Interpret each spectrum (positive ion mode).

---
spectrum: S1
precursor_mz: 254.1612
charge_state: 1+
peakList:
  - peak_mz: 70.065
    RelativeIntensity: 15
    ion: "C4H8N+ (loss of C7H12N4O2)"
  - peak_mz: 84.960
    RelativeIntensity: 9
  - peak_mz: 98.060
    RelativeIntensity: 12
    ion: "C5H8NO+ (loss of C6H12N4O)"
  - peak_mz: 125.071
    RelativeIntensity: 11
    ion: "C6H9N2O+ (loss of C5H11N3O)"
  - peak_mz: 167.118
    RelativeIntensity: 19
    ion: "C9H15N2O+ (loss of C2H5N3O)"
  - peak_mz: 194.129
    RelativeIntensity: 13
    ion: "C10H16N3O+ (loss of CH4N2O)"
  - peak_mz: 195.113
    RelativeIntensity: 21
    ion: "C10H15N2O2+ (loss of CH5N3)"
  - peak_mz: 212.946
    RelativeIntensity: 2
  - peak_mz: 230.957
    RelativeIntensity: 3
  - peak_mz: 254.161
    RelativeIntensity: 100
    ion: "C11H20N5O2+ precursor"
Ion formula C11H20N5O2+; adduct and structure open. Class: Carboxylic acids and derivatives. Estimated probability 1.00. It comes off at 2.8 min.

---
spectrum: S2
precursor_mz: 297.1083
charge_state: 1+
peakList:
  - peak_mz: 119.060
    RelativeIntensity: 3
    ion: "C7H7N2+ (loss of C6H10O6)"
  - peak_mz: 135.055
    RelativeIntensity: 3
    ion: "C7H7N2O+ (loss of C6H10O5)"
  - peak_mz: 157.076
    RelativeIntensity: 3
    ion: "C10H9N2+ (loss of C3H8O6)"
  - peak_mz: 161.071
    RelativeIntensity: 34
    ion: "C9H9N2O+ (loss of C4H8O5)"
  - peak_mz: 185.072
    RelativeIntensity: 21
    ion: "C11H9N2O+ (loss of C2H8O5)"
  - peak_mz: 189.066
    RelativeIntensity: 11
    ion: "C10H9N2O2+ (loss of C3H8O4)"
  - peak_mz: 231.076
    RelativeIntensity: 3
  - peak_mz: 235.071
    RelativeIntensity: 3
    ion: "C11H11N2O4+ (loss of C2H6O2)"
  - peak_mz: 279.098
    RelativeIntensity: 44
    ion: "C13H15N2O5+ (loss of H2O)"
  - peak_mz: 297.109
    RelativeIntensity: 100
    ion: "C13H17N2O6+ precursor"
Ion C13H17N2O6+, likely [M+H]+ of C13H16N2O6; structure open. Estimated probability 0.89. It comes off at 2.0 min.

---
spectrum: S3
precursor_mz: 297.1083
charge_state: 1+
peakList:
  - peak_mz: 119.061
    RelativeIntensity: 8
    ion: "C7H7N2+ (loss of C6H10O6)"
  - peak_mz: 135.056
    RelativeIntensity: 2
    ion: "C7H7N2O+ (loss of C6H10O5)"
  - peak_mz: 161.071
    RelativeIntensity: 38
    ion: "C9H9N2O+ (loss of C4H8O5)"
  - peak_mz: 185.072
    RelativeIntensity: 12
    ion: "C11H9N2O+ (loss of C2H8O5)"
  - peak_mz: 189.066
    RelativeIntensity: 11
    ion: "C10H9N2O2+ (loss of C3H8O4)"
  - peak_mz: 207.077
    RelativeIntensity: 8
    ion: "C10H11N2O3+ (loss of C3H6O3)"
  - peak_mz: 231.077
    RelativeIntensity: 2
    ion: "C12H11N2O3+ (loss of CH6O3)"
  - peak_mz: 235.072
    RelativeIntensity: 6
    ion: "C11H11N2O4+ (loss of C2H6O2)"
  - peak_mz: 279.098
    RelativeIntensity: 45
    ion: "C13H15N2O5+ (loss of H2O)"
  - peak_mz: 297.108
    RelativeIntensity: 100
    ion: "C13H17N2O6+ precursor"
Ion C13H17N2O6+, likely [M+H]+ of C13H16N2O6; structure open. Estimated probability 0.89. It comes off at 1.6 min.

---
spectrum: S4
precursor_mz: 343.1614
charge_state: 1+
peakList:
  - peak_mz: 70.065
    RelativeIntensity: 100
    ion: "C4H8N+"
  - peak_mz: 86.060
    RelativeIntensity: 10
    ion: "C4H8NO+"
  - peak_mz: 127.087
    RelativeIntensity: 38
    ion: "C6H11N2O+"
  - peak_mz: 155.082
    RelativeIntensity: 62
    ion: "C7H11N2O2+ (loss of C7H12N2O4)"
  - peak_mz: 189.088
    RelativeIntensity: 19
    ion: "C7H13N2O4+ (loss of C7H10N2O2)"
  - peak_mz: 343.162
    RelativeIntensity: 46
    ion: "C14H23N4O6+ precursor"
Ion C14H23N4O6+, likely [M+H]+ of C14H22N4O6; structure open. Class: Carboxylic acids and derivatives. Estimated probability 1.00. It comes off at 2.2 min.
Possible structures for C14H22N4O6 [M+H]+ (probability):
- 20% NCC(=O)N1CCCC1C(=O)N1CC(O)CC1C(=O)NCC(=O)O (in silico)
- 80% not listed

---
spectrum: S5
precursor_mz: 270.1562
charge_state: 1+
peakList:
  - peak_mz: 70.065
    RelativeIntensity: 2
    ion: "C4H8N+"
  - peak_mz: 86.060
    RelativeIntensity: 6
    ion: "C4H8NO+ (loss of C7H12N4O2)"
  - peak_mz: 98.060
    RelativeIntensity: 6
    ion: "C5H8NO+ (loss of C6H12N4O2)"
  - peak_mz: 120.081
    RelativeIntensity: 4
    ion: "C8H10N+ (loss of C3H10N4O3)"
  - peak_mz: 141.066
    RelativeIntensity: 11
    ion: "C6H9N2O2+ (loss of C5H11N3O)"
  - peak_mz: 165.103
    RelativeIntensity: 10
    ion: "C9H13N2O+ (loss of C2H7N3O2)"
  - peak_mz: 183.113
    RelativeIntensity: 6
    ion: "C9H15N2O2+ (loss of C2H5N3O)"
  - peak_mz: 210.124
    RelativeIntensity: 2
    ion: "C10H16N3O2+ (loss of CH4N2O)"
  - peak_mz: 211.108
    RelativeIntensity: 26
    ion: "C10H15N2O3+ (loss of CH5N3)"
  - peak_mz: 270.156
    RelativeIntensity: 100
    ion: "C11H20N5O3+ precursor"
Ion C11H20N5O3+, likely [M+H]+ of C11H19N5O3; structure open. Class: Carboxylic acids and derivatives. Estimated probability 0.97. It comes off at 1.6 min.
Possible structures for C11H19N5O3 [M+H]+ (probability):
- 20% N=C(N)NCCCC1NC(=O)C2CC(O)CN2C1=O (in silico)
- 80% not listed

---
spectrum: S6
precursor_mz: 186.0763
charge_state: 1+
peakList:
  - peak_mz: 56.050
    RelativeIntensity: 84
    ion: "C3H6N+ (loss of C5H6O4)"
  - peak_mz: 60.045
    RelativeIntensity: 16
    ion: "C2H6NO+ (loss of C6H6O3)"
  - peak_mz: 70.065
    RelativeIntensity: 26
    ion: "C4H8N+ (loss of C4H4O4)"
  - peak_mz: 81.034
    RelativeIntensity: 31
    ion: "C5H5O+ (loss of C3H7NO3)"
  - peak_mz: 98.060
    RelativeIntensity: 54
    ion: "C5H8NO+ (loss of C3H4O3)"
  - peak_mz: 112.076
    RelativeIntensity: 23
    ion: "C6H10NO+ (loss of C2H2O3)"
  - peak_mz: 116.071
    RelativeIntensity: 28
    ion: "C5H10NO2+ (loss of C3H2O2)"
  - peak_mz: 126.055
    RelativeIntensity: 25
    ion: "C6H8NO2+ (loss of C2H4O2)"
  - peak_mz: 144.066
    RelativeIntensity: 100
    ion: "C6H10NO3+ (loss of C2H2O)"
  - peak_mz: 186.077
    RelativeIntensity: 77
    ion: "C8H12NO4+ precursor"
Ion formula C8H12NO4+; adduct and structure open. Estimated probability 1.00. It comes off at 4.1 min.
Possible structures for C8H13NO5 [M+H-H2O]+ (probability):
- 13% N2-Acetyl-aminoadipate, CC(=O)NC(CCCC(=O)O)C(=O)O
- 87% not listed

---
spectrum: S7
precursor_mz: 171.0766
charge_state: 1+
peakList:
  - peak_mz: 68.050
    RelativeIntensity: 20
    ion: "C4H6N+ (loss of C3H5NO3)"
  - peak_mz: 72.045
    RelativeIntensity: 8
    ion: "C3H6NO+ (loss of C4H5NO2)"
  - peak_mz: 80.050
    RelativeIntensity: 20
    ion: "C5H6N+ (loss of C2H5NO3)"
  - peak_mz: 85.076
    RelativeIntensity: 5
    ion: "C4H9N2+ (loss of C3H2O3)"
  - peak_mz: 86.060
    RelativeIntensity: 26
    ion: "C4H8NO+ (loss of C3H3NO2)"
  - peak_mz: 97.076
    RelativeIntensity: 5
    ion: "C5H9N2+ (loss of C2H2O3)"
  - peak_mz: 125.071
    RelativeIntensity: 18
    ion: "C6H9N2O+ (loss of CH2O2)"
  - peak_mz: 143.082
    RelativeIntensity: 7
    ion: "C6H11N2O2+ (loss of CO)"
  - peak_mz: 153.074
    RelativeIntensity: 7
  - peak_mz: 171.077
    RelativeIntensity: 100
    ion: "C7H11N2O3+ precursor"
Ion C7H11N2O3+, likely [M+H]+ of C7H10N2O3; structure open. Class: Carboxylic acids and derivatives. Estimated probability 0.81. It comes off at 1.6 min.
Possible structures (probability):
- 9% O=C1NCC(=O)N2CC(O)CC12 as [M+H]+
- 5% glycyl-hydroxyproline, NCC(=O)N1CC(O)CC1C(=O)O as [M+H-H2O]+
- 5% Cyclo-(2-hydroxy-Pro-Gly), O=C1CNC(=O)C2(O)CCCN12 as [M+H]+
- 81% not listed

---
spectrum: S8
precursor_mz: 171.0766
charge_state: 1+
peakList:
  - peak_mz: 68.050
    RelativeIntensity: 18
    ion: "C4H6N+ (loss of C3H5NO3)"
  - peak_mz: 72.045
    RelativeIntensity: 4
    ion: "C3H6NO+ (loss of C4H5NO2)"
  - peak_mz: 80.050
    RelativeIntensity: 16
    ion: "C5H6N+ (loss of C2H5NO3)"
  - peak_mz: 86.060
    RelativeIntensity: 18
    ion: "C4H8NO+ (loss of C3H3NO2)"
  - peak_mz: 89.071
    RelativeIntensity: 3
    ion: "C3H9N2O+ (loss of C4H2O2)"
  - peak_mz: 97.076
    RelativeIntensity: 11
    ion: "C5H9N2+ (loss of C2H2O3)"
  - peak_mz: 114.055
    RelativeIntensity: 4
    ion: "C5H8NO2+ (loss of C2H3NO)"
  - peak_mz: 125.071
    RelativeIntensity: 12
    ion: "C6H9N2O+ (loss of CH2O2)"
  - peak_mz: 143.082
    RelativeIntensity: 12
    ion: "C6H11N2O2+ (loss of CO)"
  - peak_mz: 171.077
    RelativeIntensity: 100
    ion: "C7H11N2O3+ precursor"
Ion C7H11N2O3+, likely [M+H]+ of C7H10N2O3; structure open. Class: Carboxylic acids and derivatives. Estimated probability 0.83. It comes off at 2.2 min.
Possible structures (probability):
- 9% O=C1NCC(=O)N2CC(O)CC12 as [M+H]+
- 5% glycyl-hydroxyproline, NCC(=O)N1CC(O)CC1C(=O)O as [M+H-H2O]+
- 5% Cyclo-(2-hydroxy-Pro-Gly), O=C1CNC(=O)C2(O)CCCN12 as [M+H]+
- 81% not listed

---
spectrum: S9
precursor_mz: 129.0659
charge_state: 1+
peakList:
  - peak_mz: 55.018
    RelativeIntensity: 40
    ion: "C3H3O+ (loss of C2H6N2O)"
  - peak_mz: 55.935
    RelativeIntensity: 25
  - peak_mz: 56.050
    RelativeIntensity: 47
    ion: "C3H6N+ (loss of C2H3NO2)"
  - peak_mz: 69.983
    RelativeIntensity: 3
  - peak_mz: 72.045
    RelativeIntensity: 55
    ion: "C3H6NO+ (loss of C2H3NO)"
  - peak_mz: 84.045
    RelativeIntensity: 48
    ion: "C4H6NO+ (loss of CH3NO)"
  - peak_mz: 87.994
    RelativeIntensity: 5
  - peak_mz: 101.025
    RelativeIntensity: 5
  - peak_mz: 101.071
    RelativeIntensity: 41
    ion: "C4H9N2O+ (loss of CO)"
  - peak_mz: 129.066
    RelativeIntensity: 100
    ion: "C5H9N2O2+ precursor"
Ion formula C5H9N2O2+; adduct and structure open. Class: Carboxylic acids and derivatives. Estimated probability 1.00. It comes off at 2.2 min.

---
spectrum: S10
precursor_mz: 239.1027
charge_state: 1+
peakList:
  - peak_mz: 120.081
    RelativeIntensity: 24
    ion: "C8H10N+ (loss of C3H5NO4)"
  - peak_mz: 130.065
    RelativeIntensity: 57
    ion: "C9H8N+ (loss of C2H7NO4)"
  - peak_mz: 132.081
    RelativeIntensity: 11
    ion: "C9H10N+ (loss of C2H5NO4)"
  - peak_mz: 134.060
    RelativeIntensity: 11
    ion: "C8H8NO+ (loss of C3H7NO3)"
  - peak_mz: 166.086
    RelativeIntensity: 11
    ion: "C9H12NO2+ (loss of C2H3NO2)"
  - peak_mz: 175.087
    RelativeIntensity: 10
    ion: "C10H11N2O+ (loss of CH2O2 + H2O)"
  - peak_mz: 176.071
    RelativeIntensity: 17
    ion: "C10H10NO2+ (loss of CH5NO2)"
  - peak_mz: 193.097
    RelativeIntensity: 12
    ion: "C10H13N2O2+ (loss of CH2O2)"
  - peak_mz: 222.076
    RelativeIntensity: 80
    ion: "C11H12NO4+ (loss of NH3)"
  - peak_mz: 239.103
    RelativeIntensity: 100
    ion: "C11H15N2O4+ precursor"
Ion C11H15N2O4+, likely [M+H]+ of C11H14N2O4; structure open. Class: Carboxylic acids and derivatives. Estimated probability 0.92. It comes off at 4.6 min.
Possible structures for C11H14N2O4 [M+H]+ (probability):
- 30% 2-amino-3-[2-(carboxymethylamino)phenyl]propanoic acid, NC(Cc1ccccc1NCC(=O)O)C(=O)O
- 70% not listed

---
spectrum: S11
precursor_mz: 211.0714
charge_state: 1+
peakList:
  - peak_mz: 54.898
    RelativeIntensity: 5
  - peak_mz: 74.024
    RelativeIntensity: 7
    ion: "C2H4NO2+ (loss of C7H7NO2)"
  - peak_mz: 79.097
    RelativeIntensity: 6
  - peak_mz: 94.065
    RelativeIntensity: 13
    ion: "C6H8N+ (loss of C3H3NO4)"
  - peak_mz: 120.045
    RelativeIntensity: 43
    ion: "C7H6NO+ (loss of C2H5NO3)"
  - peak_mz: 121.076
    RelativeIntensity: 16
    ion: "C7H9N2+ (loss of C2H2O4)"
  - peak_mz: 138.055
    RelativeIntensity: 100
    ion: "C7H8NO2+ (loss of C2H3NO2)"
  - peak_mz: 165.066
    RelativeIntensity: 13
    ion: "C8H9N2O2+ (loss of CH2O2)"
  - peak_mz: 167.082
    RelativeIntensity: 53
    ion: "C8H11N2O2+ (loss of CO2)"
  - peak_mz: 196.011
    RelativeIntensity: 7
Ion C9H11N2O4+, likely [M+H]+ of C9H10N2O4; structure open. Estimated probability 0.97. It comes off at 3.1 min.
Possible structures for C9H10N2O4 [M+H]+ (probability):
- 13% N=C1C=C(CC(N)C(=O)O)C(O)=CC1=O
- 9% N=CC=C1C=C(C(=O)O)NC(C(=O)O)C1 (in silico)
- 4% O=C(O)c1cc2c([nH]1)CN(C(=O)O)CC2
- 74% not listed

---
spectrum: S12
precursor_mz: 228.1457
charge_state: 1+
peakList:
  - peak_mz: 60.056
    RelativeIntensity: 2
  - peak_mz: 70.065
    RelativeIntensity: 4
    ion: "C4H8N+ (loss of C5H10N4O2)"
  - peak_mz: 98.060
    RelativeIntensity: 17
    ion: "C5H8NO+ (loss of C4H10N4O)"
  - peak_mz: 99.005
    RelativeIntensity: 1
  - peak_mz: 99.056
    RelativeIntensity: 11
    ion: "C4H7N2O+ (loss of C5H11N3O)"
  - peak_mz: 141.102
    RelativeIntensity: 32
    ion: "C7H13N2O+ (loss of C2H5N3O)"
  - peak_mz: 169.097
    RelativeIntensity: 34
    ion: "C8H13N2O2+ (loss of CH5N3)"
  - peak_mz: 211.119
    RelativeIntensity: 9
    ion: "C9H15N4O2+ (loss of NH3)"
  - peak_mz: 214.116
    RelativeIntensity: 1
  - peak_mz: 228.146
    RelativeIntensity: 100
    ion: "C9H18N5O2+ precursor"
Ion C9H18N5O2+, likely [M+H]+ of C9H17N5O2; structure open. Class: Carboxylic acids and derivatives. Estimated probability 0.97. It comes off at 2.2 min.
Possible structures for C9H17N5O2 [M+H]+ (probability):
- 15% CC1NC(=O)C(CCCNC(=N)N)NC1=O (in silico)
- 85% not listed

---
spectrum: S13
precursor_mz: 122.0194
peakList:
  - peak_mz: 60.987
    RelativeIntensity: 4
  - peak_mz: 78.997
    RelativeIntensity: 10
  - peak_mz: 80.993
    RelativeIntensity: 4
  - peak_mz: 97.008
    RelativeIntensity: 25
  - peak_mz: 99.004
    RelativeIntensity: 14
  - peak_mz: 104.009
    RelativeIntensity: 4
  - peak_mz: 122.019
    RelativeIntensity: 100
Unknown. It comes off at 3.3 min.

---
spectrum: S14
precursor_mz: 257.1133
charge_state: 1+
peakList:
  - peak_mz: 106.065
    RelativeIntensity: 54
    ion: "C7H8N+ (loss of C4H9NO5)"
  - peak_mz: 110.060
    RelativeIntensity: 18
    ion: "C6H8NO+ (loss of C5H9NO4)"
  - peak_mz: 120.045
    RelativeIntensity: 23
    ion: "C7H6NO+ (loss of C4H11NO4)"
  - peak_mz: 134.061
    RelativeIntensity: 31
    ion: "C8H8NO+ (loss of C3H9NO4)"
  - peak_mz: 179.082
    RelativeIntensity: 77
    ion: "C9H11N2O2+ (loss of C2H6O3)"
  - peak_mz: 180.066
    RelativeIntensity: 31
    ion: "C9H10NO3+ (loss of C2H7NO2)"
  - peak_mz: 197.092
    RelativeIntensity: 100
    ion: "C9H13N2O3+ (loss of C2H4O2)"
  - peak_mz: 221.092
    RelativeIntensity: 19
    ion: "C11H13N2O3+ (loss of 2 H2O)"
  - peak_mz: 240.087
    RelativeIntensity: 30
    ion: "C11H14NO5+ (loss of NH3)"
  - peak_mz: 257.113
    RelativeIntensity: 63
    ion: "C11H17N2O5+ precursor"
Ion C11H17N2O5+, likely [M+H]+ of C11H16N2O5; structure open. Estimated probability 0.91. It comes off at 2.2 min.

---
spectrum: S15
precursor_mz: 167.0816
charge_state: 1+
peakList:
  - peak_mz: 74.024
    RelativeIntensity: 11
    ion: "C2H4NO2+ (loss of C6H7N)"
  - peak_mz: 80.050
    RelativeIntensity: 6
    ion: "C5H6N+ (loss of C3H5NO2)"
  - peak_mz: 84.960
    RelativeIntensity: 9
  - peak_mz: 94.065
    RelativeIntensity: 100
    ion: "C6H8N+ (loss of C2H3NO2)"
  - peak_mz: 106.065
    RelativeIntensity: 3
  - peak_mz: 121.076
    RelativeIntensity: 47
    ion: "C7H9N2+ (loss of CH2O2)"
  - peak_mz: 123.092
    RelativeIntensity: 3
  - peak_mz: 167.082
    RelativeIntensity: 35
    ion: "C8H11N2O2+ precursor"
Ion C8H11N2O2+, likely [M+H]+ of C8H10N2O2; structure open. Estimated probability 0.98. It comes off at 2.7 min.
Possible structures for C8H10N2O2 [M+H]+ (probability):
- 13% O=C(O)C1Cc2c[nH]cc2CN1
- 8% O=C(O)C1Cc2[nH]ccc2CN1
- 79% not listed

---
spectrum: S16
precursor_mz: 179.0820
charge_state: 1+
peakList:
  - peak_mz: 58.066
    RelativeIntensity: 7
    ion: "C3H8N+ (loss of C6H3NO2)"
  - peak_mz: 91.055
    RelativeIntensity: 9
    ion: "C7H7+ (loss of C2H4N2O2)"
  - peak_mz: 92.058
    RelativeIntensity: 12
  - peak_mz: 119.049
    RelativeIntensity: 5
    ion: "C8H7O+ (loss of CH4N2O)"
  - peak_mz: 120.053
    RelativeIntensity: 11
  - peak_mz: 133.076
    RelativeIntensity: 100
    ion: "C8H9N2+ (loss of CH2O2)"
  - peak_mz: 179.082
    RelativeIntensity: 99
    ion: "C9H11N2O2+ precursor"
Tentative composition C9H11N2O2+. Estimated probability 0.68. It comes off at 4.4 min.

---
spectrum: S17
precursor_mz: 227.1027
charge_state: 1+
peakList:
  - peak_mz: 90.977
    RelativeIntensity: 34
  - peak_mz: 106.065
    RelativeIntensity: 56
    ion: "C7H8N+ (loss of C3H7NO4)"
  - peak_mz: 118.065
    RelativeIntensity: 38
    ion: "C8H8N+ (loss of C2H7NO4)"
  - peak_mz: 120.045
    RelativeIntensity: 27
    ion: "C7H6NO+ (loss of C3H9NO3)"
  - peak_mz: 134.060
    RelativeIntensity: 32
    ion: "C8H8NO+ (loss of C2H7NO3)"
  - peak_mz: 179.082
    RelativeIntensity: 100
    ion: "C9H11N2O2+ (loss of CH4O2)"
  - peak_mz: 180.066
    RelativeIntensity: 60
    ion: "C9H10NO3+ (loss of CH5NO)"
  - peak_mz: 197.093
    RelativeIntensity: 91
    ion: "C9H13N2O3+ (loss of CH2O)"
  - peak_mz: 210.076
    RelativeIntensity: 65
    ion: "C10H12NO4+ (loss of NH3)"
  - peak_mz: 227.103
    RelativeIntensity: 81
    ion: "C10H15N2O4+ precursor"
Ion C10H15N2O4+, likely [M+H]+ of C10H14N2O4; structure open. Estimated probability 0.94. It comes off at 2.6 min.
Possible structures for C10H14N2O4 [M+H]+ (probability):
- 10% Porphobilinogen, NCc1[nH]cc(CCC(=O)O)c1CC(=O)O
- 90% not listed

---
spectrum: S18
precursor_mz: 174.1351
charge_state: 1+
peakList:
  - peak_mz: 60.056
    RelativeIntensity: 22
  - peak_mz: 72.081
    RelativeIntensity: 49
    ion: "C4H10N+ (loss of C2H6N4O)"
  - peak_mz: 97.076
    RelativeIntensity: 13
    ion: "C5H9N2+ (loss of CH7N3O)"
  - peak_mz: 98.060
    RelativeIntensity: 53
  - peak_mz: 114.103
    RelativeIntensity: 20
    ion: "C5H12N3+ (loss of CH4N2O)"
  - peak_mz: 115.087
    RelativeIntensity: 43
    ion: "C5H11N2O+ (loss of CH5N3)"
  - peak_mz: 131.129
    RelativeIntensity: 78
    ion: "C5H15N4+ (loss of HNCO)"
  - peak_mz: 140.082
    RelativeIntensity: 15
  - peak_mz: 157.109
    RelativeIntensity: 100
    ion: "C6H13N4O+ (loss of NH3)"
  - peak_mz: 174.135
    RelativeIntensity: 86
    ion: "C6H16N5O+ precursor"
Ion C6H16N5O+, likely [M+H]+ of C6H15N5O; structure open. Class: Carboxylic acids and derivatives. Estimated probability 0.99. It comes off at 2.2 min.
Possible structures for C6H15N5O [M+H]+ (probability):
- 20% 4-(diaminomethylideneamino)butylurea, N=C(N)NCCCCNC(N)=O (in silico)
- 80% not listed

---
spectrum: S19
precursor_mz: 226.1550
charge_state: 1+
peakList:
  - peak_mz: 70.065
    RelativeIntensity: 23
    ion: "C4H8N+ (loss of C7H12N2O2)"
  - peak_mz: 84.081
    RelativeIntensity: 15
    ion: "C5H10N+ (loss of C6H10N2O2)"
  - peak_mz: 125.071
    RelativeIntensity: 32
    ion: "C6H9N2O+ (loss of C5H11NO)"
  - peak_mz: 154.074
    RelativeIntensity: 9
    ion: "C7H10N2O2+•"
  - peak_mz: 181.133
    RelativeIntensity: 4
    ion: "C10H17N2O+ (loss of CH3NO)"
  - peak_mz: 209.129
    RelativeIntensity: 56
    ion: "C11H17N2O2+ (loss of NH3)"
  - peak_mz: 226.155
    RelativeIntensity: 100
    ion: "C11H20N3O2+ precursor"
Ion C11H20N3O2+, likely [M+H]+ of C11H19N3O2; structure open. Class: Carboxylic acids and derivatives. Estimated probability 0.83. It comes off at 3.8 min.
Possible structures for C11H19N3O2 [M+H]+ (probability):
- 30% NCCCCC1NC(=O)C2CCCN2C1=O
- 70% not listed

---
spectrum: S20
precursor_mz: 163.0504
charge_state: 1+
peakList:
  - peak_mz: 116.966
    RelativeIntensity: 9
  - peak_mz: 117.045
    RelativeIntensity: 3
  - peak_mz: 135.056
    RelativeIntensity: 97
    ion: "C7H7N2O+ (loss of CO)"
  - peak_mz: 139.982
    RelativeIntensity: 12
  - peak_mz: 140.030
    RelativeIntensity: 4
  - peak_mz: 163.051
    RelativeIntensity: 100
    ion: "C8H7N2O2+ precursor"
Ion C8H7N2O2+, likely [M+H]+ of C8H6N2O2; structure open. Estimated probability 0.99. It comes off at 4.0 min.
Possible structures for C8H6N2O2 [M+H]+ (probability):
- 35% 1H-Benzimidazole-2-carboxylic acid, O=C(O)c1nc2ccccc2[nH]1
- 65% not listed

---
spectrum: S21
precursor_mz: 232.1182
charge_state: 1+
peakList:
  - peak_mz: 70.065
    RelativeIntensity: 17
    ion: "C4H8N+ (loss of C6H10O5)"
  - peak_mz: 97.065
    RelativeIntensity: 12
    ion: "C6H9O+ (loss of C4H9NO4)"
  - peak_mz: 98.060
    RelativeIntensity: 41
    ion: "C5H8NO+ (loss of C5H10O4)"
  - peak_mz: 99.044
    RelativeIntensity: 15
    ion: "C5H7O2+ (loss of C5H11NO3)"
  - peak_mz: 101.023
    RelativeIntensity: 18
    ion: "C4H5O3+ (loss of C6H13NO2)"
  - peak_mz: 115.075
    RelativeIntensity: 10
    ion: "C6H11O2+ (loss of C4H7NO3)"
  - peak_mz: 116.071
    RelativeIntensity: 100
    ion: "C5H10NO2+ (loss of C5H8O3)"
  - peak_mz: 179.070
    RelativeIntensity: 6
    ion: "C10H11O3+ (loss of 2 H2O + NH3)"
  - peak_mz: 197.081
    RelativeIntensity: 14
    ion: "C10H13O4+ (loss of H2O + NH3)"
  - peak_mz: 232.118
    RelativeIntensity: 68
    ion: "C10H18NO5+ precursor"
Ion formula C10H18NO5+; adduct and structure open. Estimated probability 1.00. It comes off at 1.6 min.

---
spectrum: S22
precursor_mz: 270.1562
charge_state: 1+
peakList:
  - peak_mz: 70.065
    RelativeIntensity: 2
    ion: "C4H8N+"
  - peak_mz: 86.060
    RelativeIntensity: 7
    ion: "C4H8NO+ (loss of C7H12N4O2)"
  - peak_mz: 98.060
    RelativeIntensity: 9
    ion: "C5H8NO+ (loss of C6H12N4O2)"
  - peak_mz: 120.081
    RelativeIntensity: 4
    ion: "C8H10N+ (loss of C3H10N4O3)"
  - peak_mz: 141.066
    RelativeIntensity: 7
    ion: "C6H9N2O2+ (loss of C5H11N3O)"
  - peak_mz: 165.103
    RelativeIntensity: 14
    ion: "C9H13N2O+ (loss of C2H7N3O2)"
  - peak_mz: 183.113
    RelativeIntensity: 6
    ion: "C9H15N2O2+ (loss of C2H5N3O)"
  - peak_mz: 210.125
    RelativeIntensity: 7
    ion: "C10H16N3O2+ (loss of CH4N2O)"
  - peak_mz: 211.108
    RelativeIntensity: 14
    ion: "C10H15N2O3+ (loss of CH5N3)"
  - peak_mz: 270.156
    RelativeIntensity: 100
    ion: "C11H20N5O3+ precursor"
Ion C11H20N5O3+, likely [M+H]+ of C11H19N5O3; structure open. Class: Carboxylic acids and derivatives. Estimated probability 0.98. It comes off at 2.2 min.
Possible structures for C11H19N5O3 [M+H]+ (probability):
- 20% N=C(N)NCCCC1NC(=O)C2CC(O)CN2C1=O (in silico)
- 80% not listed

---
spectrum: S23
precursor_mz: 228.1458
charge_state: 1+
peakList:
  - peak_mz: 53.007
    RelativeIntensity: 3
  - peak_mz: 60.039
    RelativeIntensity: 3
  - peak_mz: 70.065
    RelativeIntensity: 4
    ion: "C4H8N+ (loss of C5H10N4O2)"
  - peak_mz: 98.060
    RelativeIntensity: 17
    ion: "C5H8NO+ (loss of C4H10N4O)"
  - peak_mz: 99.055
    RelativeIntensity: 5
    ion: "C4H7N2O+ (loss of C5H11N3O)"
  - peak_mz: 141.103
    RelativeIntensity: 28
    ion: "C7H13N2O+ (loss of C2H5N3O)"
  - peak_mz: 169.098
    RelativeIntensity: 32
    ion: "C8H13N2O2+ (loss of CH5N3)"
  - peak_mz: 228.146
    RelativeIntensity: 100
    ion: "C9H18N5O2+ precursor"
Ion C9H18N5O2+, likely [M+H]+ of C9H17N5O2; structure open. Class: Carboxylic acids and derivatives. Estimated probability 0.97. It comes off at 1.6 min.
Possible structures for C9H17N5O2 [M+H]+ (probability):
- 15% CC1NC(=O)C(CCCNC(=N)N)NC1=O (in silico)
- 85% not listed

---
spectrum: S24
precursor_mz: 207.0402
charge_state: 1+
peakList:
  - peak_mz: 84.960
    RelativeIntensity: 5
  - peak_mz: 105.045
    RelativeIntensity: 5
    ion: "C6H5N2+ (loss of C3H2O4)"
  - peak_mz: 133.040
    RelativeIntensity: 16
    ion: "C7H5N2O+ (loss of C2H2O3)"
  - peak_mz: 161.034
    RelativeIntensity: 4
    ion: "C8H5N2O2+ (loss of CH2O2)"
  - peak_mz: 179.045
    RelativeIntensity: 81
    ion: "C8H7N2O3+ (loss of CO)"
  - peak_mz: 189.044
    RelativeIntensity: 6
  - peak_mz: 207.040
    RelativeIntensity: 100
    ion: "C9H7N2O4+ precursor"
Ion C9H7N2O4+, likely [M+H]+ of C9H6N2O4; structure open. Estimated probability 0.99. It comes off at 4.6 min.

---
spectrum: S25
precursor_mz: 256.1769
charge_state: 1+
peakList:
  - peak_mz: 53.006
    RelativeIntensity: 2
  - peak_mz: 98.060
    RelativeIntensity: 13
    ion: "C5H8NO+ (loss of C6H14N4O)"
  - peak_mz: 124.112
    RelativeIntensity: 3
    ion: "C8H14N+ (loss of C3H8N4O2)"
  - peak_mz: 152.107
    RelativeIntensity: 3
    ion: "C9H14NO+ (loss of C2H8N4O)"
  - peak_mz: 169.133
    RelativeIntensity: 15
    ion: "C9H17N2O+ (loss of C2H5N3O)"
  - peak_mz: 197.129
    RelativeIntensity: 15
    ion: "C10H17N2O2+ (loss of CH5N3)"
  - peak_mz: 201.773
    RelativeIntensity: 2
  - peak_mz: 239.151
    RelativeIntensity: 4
    ion: "C11H19N4O2+ (loss of NH3)"
  - peak_mz: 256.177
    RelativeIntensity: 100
    ion: "C11H22N5O2+ precursor"
Ion C11H22N5O2+, likely [M+H]+ of C11H21N5O2; structure open. Class: Carboxylic acids and derivatives. Estimated probability 0.92. It comes off at 4.6 min.
Possible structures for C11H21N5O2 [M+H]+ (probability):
- 17% CC(C)C1NC(=O)C(CCCNC(=N)N)NC1=O (in silico)
- 83% not listed

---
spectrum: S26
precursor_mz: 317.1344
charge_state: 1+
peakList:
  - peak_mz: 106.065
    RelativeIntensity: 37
    ion: "C7H8N+"
  - peak_mz: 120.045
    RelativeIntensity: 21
    ion: "C7H6NO+ (loss of C6H15NO6)"
  - peak_mz: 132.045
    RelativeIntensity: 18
    ion: "C8H6NO+ (loss of C5H15NO6)"
  - peak_mz: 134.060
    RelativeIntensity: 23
    ion: "C8H8NO+ (loss of C5H13NO6)"
  - peak_mz: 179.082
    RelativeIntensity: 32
    ion: "C9H11N2O2+ (loss of C4H10O5)"
  - peak_mz: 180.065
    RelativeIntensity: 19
    ion: "C9H10NO3+ (loss of C4H11NO4)"
  - peak_mz: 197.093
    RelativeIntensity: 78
    ion: "C9H13N2O3+ (loss of C4H8O4)"
  - peak_mz: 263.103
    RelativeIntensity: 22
    ion: "C13H15N2O4+ (loss of 3 H2O)"
  - peak_mz: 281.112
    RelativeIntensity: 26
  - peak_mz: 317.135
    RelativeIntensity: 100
    ion: "C13H21N2O7+ precursor"
Ion C13H21N2O7+, likely [M+H]+ of C13H20N2O7; structure open. Estimated probability 0.94. It comes off at 2.2 min.

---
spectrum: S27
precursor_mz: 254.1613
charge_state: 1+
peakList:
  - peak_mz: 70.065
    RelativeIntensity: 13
    ion: "C4H8N+ (loss of C7H12N4O2)"
  - peak_mz: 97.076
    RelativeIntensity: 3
    ion: "C5H9N2+ (loss of C6H11N3O2)"
  - peak_mz: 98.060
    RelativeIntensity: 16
    ion: "C5H8NO+ (loss of C6H12N4O)"
  - peak_mz: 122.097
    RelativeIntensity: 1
    ion: "C8H12N+ (loss of C3H8N4O2)"
  - peak_mz: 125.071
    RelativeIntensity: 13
    ion: "C6H9N2O+ (loss of C5H11N3O)"
  - peak_mz: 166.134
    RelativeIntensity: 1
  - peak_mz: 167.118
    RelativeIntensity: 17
    ion: "C9H15N2O+ (loss of C2H5N3O)"
  - peak_mz: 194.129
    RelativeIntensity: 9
    ion: "C10H16N3O+ (loss of CH4N2O)"
  - peak_mz: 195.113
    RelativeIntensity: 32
    ion: "C10H15N2O2+ (loss of CH5N3)"
  - peak_mz: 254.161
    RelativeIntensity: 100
    ion: "C11H20N5O2+ precursor"
Ion formula C11H20N5O2+; adduct and structure open. Class: Carboxylic acids and derivatives. Estimated probability 1.00. It comes off at 4.1 min.

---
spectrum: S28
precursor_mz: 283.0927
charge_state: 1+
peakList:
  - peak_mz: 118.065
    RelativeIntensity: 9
    ion: "C8H8N+ (loss of C4H7NO6)"
  - peak_mz: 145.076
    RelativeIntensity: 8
    ion: "C9H9N2+ (loss of C3H6O6)"
  - peak_mz: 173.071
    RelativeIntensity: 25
    ion: "C10H9N2O+ (loss of C2H6O5)"
  - peak_mz: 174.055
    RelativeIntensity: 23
    ion: "C10H8NO2+ (loss of C2H7NO4)"
  - peak_mz: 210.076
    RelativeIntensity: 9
    ion: "C10H12NO4+ (loss of C2H3NO2)"
  - peak_mz: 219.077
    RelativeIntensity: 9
    ion: "C11H11N2O3+ (loss of CH2O2 + H2O)"
  - peak_mz: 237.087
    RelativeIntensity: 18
    ion: "C11H13N2O4+ (loss of CH2O2)"
  - peak_mz: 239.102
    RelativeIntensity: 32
    ion: "C11H15N2O4+ (loss of CO2)"
  - peak_mz: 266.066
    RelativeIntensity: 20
    ion: "C12H12NO6+ (loss of NH3)"
  - peak_mz: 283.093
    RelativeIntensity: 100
    ion: "C12H15N2O6+ precursor"
Ion C12H15N2O6+, likely [M+H]+ of C12H14N2O6; structure open. Class: Carboxylic acids and derivatives. Estimated probability 0.94. It comes off at 4.3 min.

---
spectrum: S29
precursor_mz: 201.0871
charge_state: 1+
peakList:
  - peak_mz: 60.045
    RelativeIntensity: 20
    ion: "C2H6NO+ (loss of C6H7NO3)"
  - peak_mz: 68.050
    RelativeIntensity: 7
    ion: "C4H6N+ (loss of C4H7NO4)"
  - peak_mz: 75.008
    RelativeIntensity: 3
    ion: "C2H3O3+ (loss of C6H10N2O)"
  - peak_mz: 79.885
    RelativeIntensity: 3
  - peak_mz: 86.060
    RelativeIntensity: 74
    ion: "C4H8NO+ (loss of C4H5NO3)"
  - peak_mz: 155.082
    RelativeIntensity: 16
    ion: "C7H11N2O2+ (loss of CH2O2)"
  - peak_mz: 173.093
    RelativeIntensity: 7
    ion: "C7H13N2O3+ (loss of CO)"
  - peak_mz: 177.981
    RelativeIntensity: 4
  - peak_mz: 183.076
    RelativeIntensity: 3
    ion: "C8H11N2O3+ (loss of H2O)"
  - peak_mz: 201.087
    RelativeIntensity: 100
    ion: "C8H13N2O4+ precursor"
Ion C8H13N2O4+, likely [M+H]+ of C8H12N2O4; structure open. Class: Carboxylic acids and derivatives. Estimated probability 0.95. It comes off at 2.2 min.
Possible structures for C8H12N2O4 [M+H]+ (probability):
- 28% O=C1C(CO)N=C(O)C2CC(O)CN12
- 5% O=C1NC(CO)C(=O)N2CCOCC12
- 4% O=C1NC(CO)C(=O)N2CCC(O)C12 (in silico)
- 63% not listed

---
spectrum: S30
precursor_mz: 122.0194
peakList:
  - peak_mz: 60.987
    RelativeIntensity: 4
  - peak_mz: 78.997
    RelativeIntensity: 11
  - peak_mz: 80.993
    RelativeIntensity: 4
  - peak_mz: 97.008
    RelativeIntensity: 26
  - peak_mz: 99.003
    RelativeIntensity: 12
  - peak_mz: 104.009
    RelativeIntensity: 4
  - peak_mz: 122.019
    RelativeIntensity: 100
Unknown. It comes off at 3.1 min.

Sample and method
Source: Camellia sinensis
Instrument: Thermo Q-Exactive Focus
Material: dark tea leaves
Study: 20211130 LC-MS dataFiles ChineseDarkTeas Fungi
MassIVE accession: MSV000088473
